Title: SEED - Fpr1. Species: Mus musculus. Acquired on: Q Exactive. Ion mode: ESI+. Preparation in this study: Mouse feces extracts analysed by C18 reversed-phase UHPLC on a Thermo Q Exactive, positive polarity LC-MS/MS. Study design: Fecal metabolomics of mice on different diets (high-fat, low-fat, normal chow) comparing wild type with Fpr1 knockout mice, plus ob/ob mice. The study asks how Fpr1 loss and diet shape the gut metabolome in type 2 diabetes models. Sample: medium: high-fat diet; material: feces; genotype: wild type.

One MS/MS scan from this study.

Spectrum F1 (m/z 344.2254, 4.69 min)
- (57.0704, 16) C4H9+
- (81.0700, 18) C6H9+
- (95.0855, 19) C7H11+
- (107.0853, 18) C8H11+
- (121.1011, 11) C9H13+
- (135.1167, 20) C10H15+
- (147.1169, 16) C11H15+
- (161.1326, 12) C12H17+
- (163.1481, 11) C12H19+
- (177.0727, 18) C11H13S+
- (217.1586, 32) C15H21O+
- (235.1692, 100) C15H23O2+
- (240.1954, 11) C14H26NO2+
- (249.1642, 10)
-> Ion formula probably C18H34NO3S+. Another ion of the same compound would help confirm this. Confidence 0.58.
